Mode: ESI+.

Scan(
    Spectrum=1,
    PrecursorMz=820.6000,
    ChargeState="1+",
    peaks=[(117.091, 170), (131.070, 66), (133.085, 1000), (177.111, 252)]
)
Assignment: C40H86NO15+; most likely C40H82O15 as [M+NH4]+. No structure assigned. Likely class: Organooxygen compounds. It comes off at 17.7 min.
Structure candidates for C40H82O15 [M+NH4]+, most likely first: 0.45 CCCCCCCCCCCCOCCOCCOCCOCCOCCOCCOCCOCCOCCOCCOCCOCCOCCOCCO; 0.55 none of these
Fragment ions: 177.111 C8H17O4+; 133.085 C6H13O3+; 131.070 C6H11O3+; 117.091 C6H13O2+

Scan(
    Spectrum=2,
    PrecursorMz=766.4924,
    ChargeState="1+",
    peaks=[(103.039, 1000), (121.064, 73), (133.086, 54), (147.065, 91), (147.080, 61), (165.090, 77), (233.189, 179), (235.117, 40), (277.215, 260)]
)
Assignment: C38H72NO14+; most likely C38H68O14 as [M+NH4]+. No structure assigned. It comes off at 15.2 min.
Structure candidates for C38H68O14 [M+NH4]+, most likely first: 0.20 CCCCCCCCc1ccc(OCCOCCOCCOCCOCCOCCOCCOCCOCCOCCOCCOCC(=O)O)cc1; 0.13 CC(C)(C)CC(C)(C)c1ccc(OCCOCCOCCOCCOCCOCCOCCOCCOCCOCCOCCOCC(=O)O)cc1 (in silico); 0.67 none of these
Fragment ions: 277.215 C18H29O2+; 235.117 C10H19O6+; 233.189 C16H25O+; 165.090 C10H13O2+; 147.080 C10H11O+; 147.065 C6H11O4+; 133.086 C6H13O3+; 121.064 C8H9O+; 103.039 C4H7O3+

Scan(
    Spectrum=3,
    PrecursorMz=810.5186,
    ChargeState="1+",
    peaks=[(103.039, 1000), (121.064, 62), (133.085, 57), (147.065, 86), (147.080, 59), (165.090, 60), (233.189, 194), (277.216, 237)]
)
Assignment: C40H76NO15+; most likely C40H72O15 as [M+NH4]+. No structure assigned. Likely class: Benzene and substituted derivatives. It comes off at 15.0 min.
Structure candidates for C40H72O15 [M+NH4]+, most likely first: 0.25 CCCCCCCCc1ccc(OCCOCCOCCOCCOCCOCCOCCOCCOCCOCCOCCOCCOCC(=O)O)cc1; 0.13 CC(C)(C)CC(C)(C)c1ccc(OCCOCCOCCOCCOCCOCCOCCOCCOCCOCCOCCOCCOCC(=O)O)cc1 (in silico); 0.62 none of these
Fragment ions: 277.216 C18H29O2+; 233.189 C16H25O+; 165.090 C10H13O2+; 147.080 C10H11O+; 147.065 C6H11O4+; 133.085 C6H13O3+; 121.064 C8H9O+; 103.039 C4H7O3+

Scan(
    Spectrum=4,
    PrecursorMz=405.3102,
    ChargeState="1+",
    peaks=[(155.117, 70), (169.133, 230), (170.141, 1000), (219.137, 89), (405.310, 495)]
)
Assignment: Formula only (level 4): C24H40N2O3, [M+H]+. It comes off at 13.9 min.
Fragment ions: 405.310 precursor; 219.137 C14H19O2+; 169.133 C9H17N2O+; 155.117 C8H15N2O+

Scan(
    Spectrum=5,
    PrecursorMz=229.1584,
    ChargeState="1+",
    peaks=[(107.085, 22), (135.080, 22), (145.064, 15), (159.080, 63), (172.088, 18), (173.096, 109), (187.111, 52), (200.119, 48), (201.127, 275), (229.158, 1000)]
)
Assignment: The ion is C16H21O+. It comes off at 12.9 min.
Fragment ions: 229.158 precursor; 201.127 C14H17O+ (C2H4 lost); 200.119 C14H16O+•; 187.111 C13H15O+ (C3H6 lost); 173.096 C12H13O+ (C4H8 lost); 159.080 C11H11O+ (C5H10 lost); 145.064 C10H9O+ (C6H12 lost); 135.080 C9H11O+ (C7H10 lost); 107.085 C8H11+

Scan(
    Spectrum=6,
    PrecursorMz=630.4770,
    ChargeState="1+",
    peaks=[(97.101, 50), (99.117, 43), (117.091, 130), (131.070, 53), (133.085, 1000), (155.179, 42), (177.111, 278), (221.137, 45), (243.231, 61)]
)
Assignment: C31H68NO11+; most likely C31H64O11 as [M+NH4]+. No structure assigned. Likely class: Organooxygen compounds. It comes off at 16.3 min.
Structure candidates for C31H64O11 [M+NH4]+, most likely first: 0.48 CCCCCCCCCCCOCCOCCOCCOCCOCCOCCOCCOCCOCCOCCO; 0.05 CCCCCC(CCCCC)OCCOCCOCCOCCOCCOCCOCCOCCOCCOCCO; 0.47 none of these
Fragment ions: 243.231 C15H31O2+; 221.137 C10H21O5+; 177.111 C8H17O4+; 155.179 C11H23+; 133.085 C6H13O3+; 131.070 C6H11O3+; 117.091 C6H13O2+; 99.117 C7H15+; 97.101 C7H13+

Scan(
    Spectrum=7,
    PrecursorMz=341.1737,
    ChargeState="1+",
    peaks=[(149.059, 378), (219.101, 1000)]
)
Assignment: C21H25O4+; most likely C21H24O4 as [M+H]+. No structure assigned. It comes off at 12.5 min.
Structure candidates for C21H24O4 [M+H]+, most likely first: 0.20 1,5-bis(4-ethoxyphenyl)pentane-1,5-dione, CCOc1ccc(C(=O)CCCC(=O)c2ccc(OCC)cc2)cc1; 0.03 CCOc1ccc(C(=O)CC(C)C(=O)c2ccc(OCC)cc2)cc1 (in silico); 0.77 none of these
Fragment ions: 219.101 C13H15O3+; 149.059 C9H9O2+

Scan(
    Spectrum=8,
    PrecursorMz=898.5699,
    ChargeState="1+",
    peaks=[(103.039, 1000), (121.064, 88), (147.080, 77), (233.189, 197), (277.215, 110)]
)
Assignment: C44H84NO17+; most likely C44H80O17 as [M+NH4]+. No structure assigned. It comes off at 14.7 min.
Structure candidates for C44H80O17 [M+NH4]+, most likely first: 0.26 CCCCCCCCc1ccc(OCCOCCOCCOCCOCCOCCOCCOCCOCCOCCOCCOCCOCCOCCOCC(=O)O)cc1; 0.09 CC(C)(C)CC(C)(C)c1ccc(OCCOCCOCCOCCOCCOCCOCCOCCOCCOCCOCCOCCOCCOCCOCC(=O)O)cc1 (in silico); 0.65 none of these
Fragment ions: 277.215 C18H29O2+; 233.189 C16H25O+; 147.080 C10H11O+; 121.064 C8H9O+; 103.039 C4H7O3+

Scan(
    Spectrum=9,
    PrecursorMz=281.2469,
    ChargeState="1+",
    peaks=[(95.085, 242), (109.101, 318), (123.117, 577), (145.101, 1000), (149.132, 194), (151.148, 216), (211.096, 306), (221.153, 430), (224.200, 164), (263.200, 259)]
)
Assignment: The ion is C18H33O2+. It comes off at 12.5 min.
Fragment ions: 151.148 C11H19+; 149.132 C11H17+; 145.101 C11H13+; 123.117 C9H15+; 109.101 C8H13+; 95.085 C7H11+

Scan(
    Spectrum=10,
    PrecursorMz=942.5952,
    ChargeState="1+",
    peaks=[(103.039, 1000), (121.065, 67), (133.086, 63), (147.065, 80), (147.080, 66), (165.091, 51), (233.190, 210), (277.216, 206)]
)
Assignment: C46H88NO18+; most likely C46H84O18 as [M+NH4]+. No structure assigned. It comes off at 14.4 min.
Structure candidates for C46H84O18 [M+NH4]+, most likely first: 0.31 CCCCCCCCc1ccc(OCCOCCOCCOCCOCCOCCOCCOCCOCCOCCOCCOCCOCCOCCOCCOCC(=O)O)cc1; 0.12 CC(C)(C)CC(C)(C)c1ccc(OCCOCCOCCOCCOCCOCCOCCOCCOCCOCCOCCOCCOCCOCCOCCOCC(=O)O)cc1 (in silico); 0.57 none of these
Fragment ions: 277.216 C18H29O2+; 233.190 C16H25O+; 165.091 C10H13O2+; 147.080 C10H11O+; 147.065 C6H11O4+; 133.086 C6H13O3+; 121.065 C8H9O+; 103.039 C4H7O3+

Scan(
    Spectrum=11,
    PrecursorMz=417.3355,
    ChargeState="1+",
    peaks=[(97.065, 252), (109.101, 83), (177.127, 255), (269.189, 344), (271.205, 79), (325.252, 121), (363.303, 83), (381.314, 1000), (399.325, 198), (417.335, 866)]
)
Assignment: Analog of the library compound (CC(CCCC(C)C1CCC2C3C(O)CC4=CC(=O)CCC4(C)C3CCC12C)C(=O)O); mass difference -13.9793, +H2 -O. So [M+H]+ of C27H44O3. The link is tentative. It comes off at 15.3 min.
Fragment ions: 417.335 precursor; 399.325 C27H43O2+ (H2O lost); 381.314 C27H41O+ (2 H2O lost); 363.303 C27H39+ (3 H2O lost); 271.205 C19H27O+; 177.127 C12H17O+; 109.101 C8H13+; 97.065 C6H9O+

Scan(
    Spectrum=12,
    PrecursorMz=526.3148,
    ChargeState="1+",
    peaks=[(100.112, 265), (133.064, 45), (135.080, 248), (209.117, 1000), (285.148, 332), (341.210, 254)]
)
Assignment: The ion is C31H44NO6+. Likely class: Benzene and substituted derivatives. It comes off at 15.4 min.
Fragment ions: 341.210 C22H29O3+; 285.148 C18H21O3+; 209.117 C12H17O3+; 135.080 C9H11O+; 133.064 C9H9O+

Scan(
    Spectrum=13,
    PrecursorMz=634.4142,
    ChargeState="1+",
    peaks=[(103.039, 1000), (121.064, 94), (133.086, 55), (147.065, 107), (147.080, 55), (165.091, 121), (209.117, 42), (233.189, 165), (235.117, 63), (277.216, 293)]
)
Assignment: C32H60NO11+; most likely C32H56O11 as [M+NH4]+. No structure assigned. It comes off at 16.1 min.
Structure candidates for C32H56O11 [M+NH4]+, most likely first: 0.16 CC(C)(C)CC(C)(C)c1ccc(OCCOCCOCCOCCOCCOCCOCCOCCOCC(=O)O)cc1 (in silico); 0.07 CCCCCCCCc1ccc(OCCOCCOCCOCCOCCOCCOCCOCCOCC(=O)O)cc1; 0.04 CCCCCCCCc1ccccc1OCCOCCOCCOCCOCCOCCOCCOCCOCC(=O)O; 0.73 none of these
Fragment ions: 277.216 C18H29O2+; 235.117 C10H19O6+; 233.189 C16H25O+; 209.117 C12H17O3+; 165.091 C10H13O2+; 147.080 C10H11O+; 147.065 C6H11O4+; 133.086 C6H13O3+; 121.064 C8H9O+; 103.039 C4H7O3+

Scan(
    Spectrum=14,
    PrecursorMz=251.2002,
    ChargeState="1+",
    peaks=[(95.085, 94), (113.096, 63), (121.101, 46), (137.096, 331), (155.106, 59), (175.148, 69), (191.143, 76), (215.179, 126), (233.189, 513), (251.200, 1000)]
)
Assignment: The ion is C16H27O2+. It comes off at 12.9 min.
Fragment ions: 251.200 precursor; 233.189 C16H25O+ (H2O lost); 215.179 C16H23+ (2 H2O lost); 191.143 C13H19O+ (C3H8O lost); 175.148 C13H19+ (C3H8O2 lost); 155.106 C9H15O2+ (C7H12 lost); 137.096 C9H13O+; 121.101 C9H13+; 113.096 C7H13O+; 95.085 C7H11+

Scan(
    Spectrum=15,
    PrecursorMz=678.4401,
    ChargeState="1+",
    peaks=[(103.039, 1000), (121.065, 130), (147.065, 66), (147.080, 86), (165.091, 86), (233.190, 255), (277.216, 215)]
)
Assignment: C34H64NO12+; most likely C34H60O12 as [M+NH4]+. No structure assigned. It comes off at 15.7 min.
Structure candidates for C34H60O12 [M+NH4]+, most likely first: 0.14 CC(C)(C)CC(C)(C)c1ccc(OCCOCCOCCOCCOCCOCCOCCOCCOCCOCC(=O)O)cc1 (in silico); 0.14 CCCCCCCCc1ccc(OCCOCCOCCOCCOCCOCCOCCOCCOCCOCC(=O)O)cc1; 0.72 none of these
Fragment ions: 277.216 C18H29O2+; 233.190 C16H25O+; 165.091 C10H13O2+; 147.080 C10H11O+; 147.065 C6H11O4+; 121.065 C8H9O+; 103.039 C4H7O3+

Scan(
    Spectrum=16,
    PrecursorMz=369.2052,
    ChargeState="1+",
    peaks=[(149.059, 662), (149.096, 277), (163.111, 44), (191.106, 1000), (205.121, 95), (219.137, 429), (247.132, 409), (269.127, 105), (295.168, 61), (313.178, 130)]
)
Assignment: The ion is C23H29O4+. Likely class: Organooxygen compounds. It comes off at 13.9 min.
Fragment ions: 313.178 C20H25O3+ (C3H4O lost); 295.168 C20H23O2+ (C3H6O2 lost); 247.132 C15H19O3+; 219.137 C14H19O2+; 205.121 C13H17O2+; 191.106 C12H15O2+; 163.111 C11H15O+; 149.096 C10H13O+; 149.059 C9H9O2+

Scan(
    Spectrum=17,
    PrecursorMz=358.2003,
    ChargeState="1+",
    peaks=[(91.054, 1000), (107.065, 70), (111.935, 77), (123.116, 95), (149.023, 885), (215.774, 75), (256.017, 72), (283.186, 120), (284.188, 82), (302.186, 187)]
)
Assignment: The ion is C21H28NO4+. It comes off at 13.6 min.
Fragment ions: 302.186 C19H26O3+•; 149.023 C8H5O3+; 123.116 C9H15+; 91.054 C7H7+

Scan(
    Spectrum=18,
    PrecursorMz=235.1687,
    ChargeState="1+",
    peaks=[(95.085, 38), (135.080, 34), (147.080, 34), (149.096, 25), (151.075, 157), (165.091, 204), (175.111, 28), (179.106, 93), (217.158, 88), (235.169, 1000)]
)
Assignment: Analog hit: Cashmeran | CC1C(C)(C)C2=C(C(=O)CCC2)C1(C)C | [M+H]+ | delta +27.9949 | +CO. Likely C15H22O2, observed as [M+H]+. The scaffold is a hypothesis. It comes off at 15.7 min.
Fragment ions: 235.169 precursor; 217.158 C15H21O+ (H2O lost); 179.106 C11H15O2+ (C4H8 lost); 175.111 C12H15O+ (C3H8O lost); 165.091 C10H13O2+ (C5H10 lost); 151.075 C9H11O2+ (C6H12 lost); 149.096 C10H13O+ (C5H10O lost); 147.080 C10H11O+ (C5H12O lost); 135.080 C9H11O+; 95.085 C7H11+

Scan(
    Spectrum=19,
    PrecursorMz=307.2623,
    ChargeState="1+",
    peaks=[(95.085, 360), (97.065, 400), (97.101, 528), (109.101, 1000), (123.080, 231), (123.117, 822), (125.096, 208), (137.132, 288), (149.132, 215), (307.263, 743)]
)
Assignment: C20H35O2+; most likely C20H34O2 as [M+H]+. No structure assigned. It comes off at 13.0 min.
Fragment ions: 307.263 precursor; 149.132 C11H17+; 137.132 C10H17+; 125.096 C8H13O+; 123.117 C9H15+; 123.080 C8H11O+; 109.101 C8H13+; 97.101 C7H13+; 97.065 C6H9O+; 95.085 C7H11+

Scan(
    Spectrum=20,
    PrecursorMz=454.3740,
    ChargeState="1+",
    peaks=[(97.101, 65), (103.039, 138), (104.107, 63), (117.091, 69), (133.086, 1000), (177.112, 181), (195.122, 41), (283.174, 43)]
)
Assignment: C23H52NO7+; most likely C23H48O7 as [M+NH4]+. No structure assigned. Likely class: Organooxygen compounds. It comes off at 17.4 min.
Structure candidates for C23H48O7 [M+NH4]+, most likely first: 0.45 CCCCCCCCCCCOCCOCCOCCOCCOCCOCCO; 0.55 none of these
Fragment ions: 283.174 C12H27O7+; 195.122 C8H19O5+; 177.112 C8H17O4+; 133.086 C6H13O3+; 117.091 C6H13O2+; 103.039 C4H7O3+; 97.101 C7H13+

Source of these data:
Organism: Homo sapiens
Mass spectrometer: LTQ Orbitrap Velos
Method: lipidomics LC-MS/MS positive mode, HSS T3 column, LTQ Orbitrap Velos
Material: primary human airway epithelial cells
Treatment: icMERS-CoV infection
Time: 12 h
Dataset: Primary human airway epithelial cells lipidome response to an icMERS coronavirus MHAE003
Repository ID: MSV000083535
